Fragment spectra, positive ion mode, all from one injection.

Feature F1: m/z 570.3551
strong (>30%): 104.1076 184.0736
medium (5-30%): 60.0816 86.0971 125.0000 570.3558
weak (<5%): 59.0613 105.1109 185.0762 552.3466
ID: [M+H]+ of LPC 22:5, C30H52NO7P (rule-based lipid annotation). Eluted at 3.3 min.
Annotated peaks: 60.0816 C3H10N+; 86.0971 C5H12N+; 104.1076 C5H14NO+; 125.0000 C2H6O4P+; 184.0736 C5H15NO4P+; 552.3466 C30H51NO6P+ (loss of H2O); 570.3558 C30H53NO7P+ precursor

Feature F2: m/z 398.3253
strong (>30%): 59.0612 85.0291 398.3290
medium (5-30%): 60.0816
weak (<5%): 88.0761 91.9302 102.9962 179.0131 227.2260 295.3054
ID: Composition C23H44NO4+; not identified further. Estimated probability 1.00. Eluted at 3.4 min.
Annotated peaks: 60.0816 C3H10N+; 85.0291 C4H5O2+; 398.3290 C23H44NO4+ precursor

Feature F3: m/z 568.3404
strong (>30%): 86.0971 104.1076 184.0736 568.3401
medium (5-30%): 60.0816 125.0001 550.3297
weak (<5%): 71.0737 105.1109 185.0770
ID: LPC 22:6, C30H50NO7P, [M+H]+; lysophosphatidylcholine by its class-specific fragments. The chain is known only by its carbons and double bonds. Eluted at 3.2 min.
Annotated peaks: 60.0816 C3H10N+; 86.0971 C5H12N+; 104.1076 C5H14NO+; 125.0001 C2H6O4P+; 184.0736 C5H15NO4P+; 550.3297 C30H49NO6P+ (loss of H2O); 568.3401 C30H51NO7P+ precursor

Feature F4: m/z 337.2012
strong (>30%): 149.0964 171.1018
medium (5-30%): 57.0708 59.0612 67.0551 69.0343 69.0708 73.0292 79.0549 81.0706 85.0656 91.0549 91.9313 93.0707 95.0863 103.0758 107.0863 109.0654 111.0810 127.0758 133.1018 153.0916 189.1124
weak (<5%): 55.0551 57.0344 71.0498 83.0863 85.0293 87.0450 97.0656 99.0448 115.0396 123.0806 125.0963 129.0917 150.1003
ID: Ion C19H29O5+, likely [M+H]+ of C19H28O5; structure open. Estimated probability 0.92. Eluted at 3.8 min.
Annotated peaks: 55.0551 C4H7+; 57.0708 C4H9+; 67.0551 C5H7+; 69.0343 C4H5O+; 69.0708 C5H9+; 73.0292 C3H5O2+; 79.0549 C6H7+; 81.0706 C6H9+; 83.0863 C6H11+; 85.0656 C5H9O+; 91.0549 C7H7+; 93.0707 C7H9+; 95.0863 C7H11+; 97.0656 C6H9O+; 103.0758 C5H11O2+; 107.0863 C8H11+; 109.0654 C7H9O+; 111.0810 C7H11O+; 115.0396 C5H7O3+; 125.0963 C8H13O+; 127.0758 C7H11O2+; 133.1018 C10H13+; 149.0964 C10H13O+; 153.0916 C9H13O2+; 171.1018 C9H15O3+; 189.1124 C9H17O4+

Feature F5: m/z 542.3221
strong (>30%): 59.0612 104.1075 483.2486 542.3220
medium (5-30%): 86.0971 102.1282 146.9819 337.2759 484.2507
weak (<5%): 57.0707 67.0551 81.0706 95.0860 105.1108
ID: Ion C26H50NNaO7P+, likely [M+Na]+ of C26H50NO7P; structure open. Class: Glycerophospholipids. Estimated probability 0.96. Eluted at 3.5 min.
Annotated peaks: 86.0971 C5H12N+; 102.1282 C6H16N+; 104.1075 C5H14NO+; 146.9819 C2H5NaO4P+; 483.2486 C23H41NaO7P+ (loss of C3H9N); 542.3220 C26H50NNaO7P+ precursor

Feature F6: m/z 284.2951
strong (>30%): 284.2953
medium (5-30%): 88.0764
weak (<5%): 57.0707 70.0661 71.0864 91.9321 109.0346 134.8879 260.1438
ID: Ion C18H38NO+, likely [M+H]+ of C18H37NO; structure open. Estimated probability 0.96. Eluted at 3.8 min.
Annotated peaks: 57.0707 C4H9+; 70.0661 C4H8N+; 71.0864 C5H11+; 88.0764 C4H10NO+; 284.2953 C18H38NO+ precursor
Structure candidates for C18H37NO [M+H]+, most likely first: 4-tetradecylmorpholine, CCCCCCCCCCCCCCN1CCOCC1: 39%; other: 61%

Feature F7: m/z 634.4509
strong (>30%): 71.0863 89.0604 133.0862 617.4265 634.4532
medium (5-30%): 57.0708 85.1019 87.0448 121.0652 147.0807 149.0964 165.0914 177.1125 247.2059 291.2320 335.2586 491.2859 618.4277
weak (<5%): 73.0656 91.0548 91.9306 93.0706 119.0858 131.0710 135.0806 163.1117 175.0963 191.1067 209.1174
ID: Nonoxynol-9, C33H60O10, [M+NH4]+, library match (level 2). SMILES CCCCCCCCCc1ccc(OCCOCCOCCOCCOCCOCCOCCOCCOCCO)cc1. Belongs to Benzenoids > Phenol ethers. Eluted at 3.3 min.
Annotated peaks: 57.0708 C4H9+; 71.0863 C5H11+; 85.1019 C6H13+; 87.0448 C4H7O2+; 89.0604 C4H9O2+; 91.0548 C7H7+ benzyl/tropylium; 93.0706 C7H9+; 119.0858 C9H11+; 121.0652 C8H9O+; 131.0710 C6H11O3+; 133.0862 C6H13O3+; 135.0806 C9H11O+; 147.0807 C10H11O+; 149.0964 C10H13O+; 163.1117 C11H15O+; 165.0914 C10H13O2+; 175.0963 C8H15O4+; 177.1125 C8H17O4+; 191.1067 C12H15O2+; 209.1174 C12H17O3+; 247.2059 C17H27O+; 291.2320 C19H31O2+; 335.2586 C21H35O3+; 491.2859 C24H43O10+; 617.4265 C33H61O10+ (loss of NH3); 634.4532 C33H64NO10+ precursor

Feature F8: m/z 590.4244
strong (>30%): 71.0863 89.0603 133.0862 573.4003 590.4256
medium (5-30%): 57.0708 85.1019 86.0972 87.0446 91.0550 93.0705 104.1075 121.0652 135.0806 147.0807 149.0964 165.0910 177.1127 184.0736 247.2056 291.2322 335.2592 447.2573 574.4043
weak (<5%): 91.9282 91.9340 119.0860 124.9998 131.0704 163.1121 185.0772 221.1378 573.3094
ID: Composition C31H60NO9+; not identified further. Estimated probability 0.90. Eluted at 3.3 min.
Annotated peaks: 57.0708 C4H9+; 71.0863 C5H11+; 85.1019 C6H13+; 87.0446 C4H7O2+; 91.0550 C7H7+; 93.0705 C7H9+; 121.0652 C8H9O+; 135.0806 C9H11O+; 147.0807 C10H11O+; 149.0964 C10H13O+; 165.0910 C10H13O2+; 247.2056 C17H27O+; 291.2322 C19H31O2+; 447.2573 C22H39O9+; 573.4003 C31H57O9+ (loss of NH3); 590.4256 C31H60NO9+ precursor

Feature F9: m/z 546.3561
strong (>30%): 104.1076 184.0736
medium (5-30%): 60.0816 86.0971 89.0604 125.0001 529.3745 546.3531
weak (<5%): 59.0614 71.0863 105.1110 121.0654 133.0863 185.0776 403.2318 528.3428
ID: lysophosphatidylcholine; LPC 20:3; C28H52NO7P; [M+H]+. Eluted at 3.6 min.
Annotated peaks: 60.0816 C3H10N+; 86.0971 C5H12N+; 104.1076 C5H14NO+; 125.0001 C2H6O4P+; 184.0736 C5H15NO4P+; 546.3531 C28H53NO7P+ precursor

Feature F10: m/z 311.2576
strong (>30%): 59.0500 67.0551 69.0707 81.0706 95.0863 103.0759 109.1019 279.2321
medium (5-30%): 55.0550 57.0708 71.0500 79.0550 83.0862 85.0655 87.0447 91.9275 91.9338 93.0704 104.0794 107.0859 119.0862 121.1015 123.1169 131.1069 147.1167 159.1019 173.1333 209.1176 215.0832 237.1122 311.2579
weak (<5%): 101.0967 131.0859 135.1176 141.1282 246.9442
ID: Composition C19H35O3+; not identified further. Estimated probability 0.99. Eluted at 3.6 min.
Annotated peaks: 55.0550 C4H7+; 57.0708 C4H9+; 59.0500 C3H7O+; 67.0551 C5H7+; 69.0707 C5H9+; 71.0500 C4H7O+; 79.0550 C6H7+; 81.0706 C6H9+; 83.0862 C6H11+; 85.0655 C5H9O+; 87.0447 C4H7O2+; 93.0704 C7H9+; 95.0863 C7H11+; 101.0967 C6H13O+; 103.0759 C5H11O2+; 107.0859 C8H11+; 109.1019 C8H13+; 119.0862 C9H11+; 121.1015 C9H13+; 123.1169 C9H15+; 131.0859 C10H11+; 131.1069 C7H15O2+; 135.1176 C10H15+; 141.1282 C9H17O+; 147.1167 C11H15+; 159.1019 C8H15O3+; 279.2321 C18H31O2+ (loss of CH4O); 311.2579 C19H35O3+ precursor

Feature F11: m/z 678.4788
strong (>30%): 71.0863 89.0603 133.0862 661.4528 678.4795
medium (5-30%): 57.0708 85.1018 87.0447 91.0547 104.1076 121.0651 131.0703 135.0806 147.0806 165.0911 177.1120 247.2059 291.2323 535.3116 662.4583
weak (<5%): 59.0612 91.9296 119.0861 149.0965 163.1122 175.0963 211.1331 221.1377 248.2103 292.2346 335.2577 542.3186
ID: Composition C35H68NO11+; not identified further. Class: Phenol ethers. Estimated probability 0.99. Eluted at 3.3 min.
Annotated peaks: 57.0708 C4H9+; 71.0863 C5H11+; 85.1018 C6H13+; 87.0447 C4H7O2+; 89.0603 C4H9O2+; 91.0547 C7H7+; 121.0651 C8H9O+; 131.0703 C6H11O3+; 133.0862 C6H13O3+; 135.0806 C9H11O+; 147.0806 C10H11O+; 165.0911 C10H13O2+; 177.1120 C8H17O4+; 247.2059 C17H27O+; 291.2323 C19H31O2+; 335.2577 C21H35O3+; 535.3116 C26H47O11+; 661.4528 C35H65O11+ (loss of NH3); 678.4795 C35H68NO11+ precursor

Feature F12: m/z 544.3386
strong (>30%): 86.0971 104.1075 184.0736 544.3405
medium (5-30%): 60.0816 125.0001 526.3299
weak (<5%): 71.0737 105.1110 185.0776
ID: lysophosphatidylcholine; LPC 20:4; C28H50NO7P; [M+H]+. Double-bond position and branching are not determined. Eluted at 3.3 min.
Annotated peaks: 60.0816 C3H10N+; 86.0971 C5H12N+; 104.1075 C5H14NO+; 125.0001 C2H6O4P+; 184.0736 C5H15NO4P+; 526.3299 C28H49NO6P+ (loss of H2O); 544.3405 C28H51NO7P+ precursor

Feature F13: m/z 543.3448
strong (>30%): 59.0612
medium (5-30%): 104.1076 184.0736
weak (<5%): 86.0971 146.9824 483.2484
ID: Composition C31H47N2O6+; not identified further. Another ion of the same compound would help confirm this. Estimated probability 0.91. Eluted at 3.7 min.
Annotated peaks: 59.0612 C2H7N2+; 86.0971 C5H12N+; 104.1076 C5H14NO+

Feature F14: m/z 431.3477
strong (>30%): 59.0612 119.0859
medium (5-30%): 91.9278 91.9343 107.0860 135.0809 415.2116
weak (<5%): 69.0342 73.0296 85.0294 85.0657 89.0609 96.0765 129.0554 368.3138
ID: Composition C23H47N2O5+; not identified further. Another ion of the same compound would help confirm this. Estimated probability 0.92. Eluted at 3.5 min.
Annotated peaks: 59.0612 C2H7N2+; 107.0860 C8H11+; 119.0859 C9H11+; 135.0809 C9H11O+

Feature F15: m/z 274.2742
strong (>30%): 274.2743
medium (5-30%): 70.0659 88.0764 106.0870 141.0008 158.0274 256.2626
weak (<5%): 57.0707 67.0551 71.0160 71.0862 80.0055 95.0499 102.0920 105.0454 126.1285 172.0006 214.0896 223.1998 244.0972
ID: Composition C16H36NO2+; not identified further. Class: Fatty Acyls. Estimated probability 0.99. Eluted at 3.2 min.
Annotated peaks: 57.0707 C4H9+; 67.0551 C5H7+; 71.0862 C5H11+; 256.2626 C16H34NO+ (loss of H2O); 274.2743 C16H36NO2+ precursor

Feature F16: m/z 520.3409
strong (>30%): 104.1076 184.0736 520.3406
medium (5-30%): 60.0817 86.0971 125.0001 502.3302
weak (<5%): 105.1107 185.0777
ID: LPC 18:2, C26H50NO7P, [M+H]+; lysophosphatidylcholine by its class-specific fragments. Eluted at 3.7 min.
Annotated peaks: 60.0817 C3H10N+; 86.0971 C5H12N+; 104.1076 C5H14NO+; 125.0001 C2H6O4P+; 184.0736 C5H15NO4P+; 502.3302 C26H49NO6P+ (loss of H2O); 520.3406 C26H51NO7P+ precursor

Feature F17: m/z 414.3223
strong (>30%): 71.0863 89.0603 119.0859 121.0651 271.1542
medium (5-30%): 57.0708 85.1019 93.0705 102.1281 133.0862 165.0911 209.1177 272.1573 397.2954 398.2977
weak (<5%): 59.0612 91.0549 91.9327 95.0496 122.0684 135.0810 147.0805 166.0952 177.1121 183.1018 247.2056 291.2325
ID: Composition C23H44NO5+; not identified further. Estimated probability 1.00. Eluted at 3.7 min.
Annotated peaks: 57.0708 C4H9+; 71.0863 C5H11+; 85.1019 C6H13+; 93.0705 C7H9+; 119.0859 C9H11+; 121.0651 C8H9O+; 147.0805 C10H11O+; 165.0911 C10H13O2+; 209.1177 C12H17O3+; 271.1542 C14H23O5+; 397.2954 C23H41O5+ (loss of NH3)

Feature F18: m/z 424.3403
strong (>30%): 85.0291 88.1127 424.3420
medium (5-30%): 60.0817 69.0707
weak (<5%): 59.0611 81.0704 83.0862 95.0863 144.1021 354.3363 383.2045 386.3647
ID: Composition C25H46NO4+; not identified further. Class: Fatty Acyls. Estimated probability 1.00. Eluted at 3.3 min.
Annotated peaks: 60.0817 C3H10N+; 69.0707 C5H9+; 83.0862 C6H11+; 85.0291 C4H5O2+; 88.1127 C5H14N+; 144.1021 C7H14NO2+; 424.3420 C25H46NO4+ precursor

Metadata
Sample origin: Homo sapiens
Mass spectrometer: Q-Exactive
Preparation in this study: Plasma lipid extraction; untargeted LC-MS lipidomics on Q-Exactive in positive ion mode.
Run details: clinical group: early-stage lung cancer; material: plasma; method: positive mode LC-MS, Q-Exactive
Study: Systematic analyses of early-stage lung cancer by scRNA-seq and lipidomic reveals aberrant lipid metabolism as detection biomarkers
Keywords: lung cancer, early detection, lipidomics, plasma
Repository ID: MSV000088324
